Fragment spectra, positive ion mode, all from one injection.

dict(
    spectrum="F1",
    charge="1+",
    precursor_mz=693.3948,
    data={693.3964: (100, "C35H54N6NaO7+ precursor"), 580.3121: (33, "C31H42N5O6+"), 433.2431: 11, 336.1902: 6, 534.3066: (4, "C30H40N5O4+"), 239.1369: (3, "C10H20N2NaO3+"), 138.0527: (2, "C5H9NNaO2+"), 235.1056: (1, "C10H16N2NaO3+"), 382.1750: 1, 229.1550: 1, 495.2580: 1, 244.1292: 1, 129.1023: 1, 237.1212: 1, 387.2390: 1, 285.1217: 1}
)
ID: C35H54N6NaO7+; most likely C35H54N6O7 as [M+Na]+. No structure assigned. Likely class: Polypeptides. (p = 0.99). tR 7.3 min.
Chance of each structure for C35H54N6O7 [M+Na]+: CC(C)CC(NC(=O)C(Cc1ccccc1)NC(=O)C1CCCN1C(=O)C1CCCN1C(=O)C(NC(=O)C(N)C(C)C)C(C)C)C(=O)O, p=45%; CCC(C)C(NC(=O)C(Cc1ccccc1)NC(=O)C1CCCN1C(=O)C1CCCN1C(=O)C(NC(=O)C(N)C(C)C)C(C)C)C(=O)O (in silico), p=5%; none of these, p=50%

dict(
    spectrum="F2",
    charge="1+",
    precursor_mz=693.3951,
    data={693.3955: (100, "C35H54N6NaO7+ precursor"), 580.3115: 36, 433.2428: 10, 336.1898: (6, "C15H27N3NaO4+"), 534.3060: 4, 239.1367: (3, "C10H20N2NaO3+"), 138.0526: (2, "C5H9NNaO2+"), 235.1053: (2, "C10H16N2NaO3+"), 382.1743: 1, 495.2578: 1, 387.2371: 1, 562.3022: 1, 432.2589: 1, 579.3275: 1, 336.1686: 1, 334.1743: 1, 188.0682: 1}
)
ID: C35H54N6NaO7+; most likely C35H54N6O7 as [M+Na]+. No structure assigned. Likely class: Polypeptides. (p = 0.99). tR 7.2 min.
Chance of each structure for C35H54N6O7 [M+Na]+: CC(C)CC(NC(=O)C(Cc1ccccc1)NC(=O)C1CCCN1C(=O)C1CCCN1C(=O)C(NC(=O)C(N)C(C)C)C(C)C)C(=O)O, p=45%; CCC(C)C(NC(=O)C(Cc1ccccc1)NC(=O)C1CCCN1C(=O)C1CCCN1C(=O)C(NC(=O)C(N)C(C)C)C(C)C)C(=O)O (in silico), p=5%; none of these, p=50%

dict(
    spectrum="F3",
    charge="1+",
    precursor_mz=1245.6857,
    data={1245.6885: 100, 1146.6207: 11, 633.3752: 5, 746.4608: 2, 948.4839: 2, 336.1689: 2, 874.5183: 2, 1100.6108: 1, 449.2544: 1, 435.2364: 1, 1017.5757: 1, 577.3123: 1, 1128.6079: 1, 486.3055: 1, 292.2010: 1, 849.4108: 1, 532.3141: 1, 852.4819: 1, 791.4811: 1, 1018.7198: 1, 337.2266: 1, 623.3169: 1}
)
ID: Unassigned. tR 7.2 min.

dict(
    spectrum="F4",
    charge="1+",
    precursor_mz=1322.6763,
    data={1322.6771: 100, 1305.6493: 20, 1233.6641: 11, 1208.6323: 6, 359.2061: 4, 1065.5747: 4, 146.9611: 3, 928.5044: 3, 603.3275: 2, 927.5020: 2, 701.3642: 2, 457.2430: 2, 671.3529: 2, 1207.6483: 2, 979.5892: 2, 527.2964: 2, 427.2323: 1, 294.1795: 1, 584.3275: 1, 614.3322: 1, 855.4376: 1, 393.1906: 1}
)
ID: Unknown. tR 7.2 min.

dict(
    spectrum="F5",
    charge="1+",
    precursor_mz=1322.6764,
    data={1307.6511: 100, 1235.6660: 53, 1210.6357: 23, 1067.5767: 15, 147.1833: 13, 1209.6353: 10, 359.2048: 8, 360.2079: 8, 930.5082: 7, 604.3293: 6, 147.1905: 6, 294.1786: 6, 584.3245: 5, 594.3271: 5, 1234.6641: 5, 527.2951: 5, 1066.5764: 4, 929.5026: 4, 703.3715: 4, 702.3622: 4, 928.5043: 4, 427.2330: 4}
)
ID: Unassigned. tR 7.2 min.

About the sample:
Organism: Bifidobacterium longum
Acquired on: Orbitrap Fusion Lumos
Preparation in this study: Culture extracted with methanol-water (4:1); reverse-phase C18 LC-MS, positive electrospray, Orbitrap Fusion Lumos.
Extract: methanol-water (4:1)
Time: 8 hours
Method: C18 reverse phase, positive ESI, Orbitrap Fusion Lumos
Material: culture
Treatment: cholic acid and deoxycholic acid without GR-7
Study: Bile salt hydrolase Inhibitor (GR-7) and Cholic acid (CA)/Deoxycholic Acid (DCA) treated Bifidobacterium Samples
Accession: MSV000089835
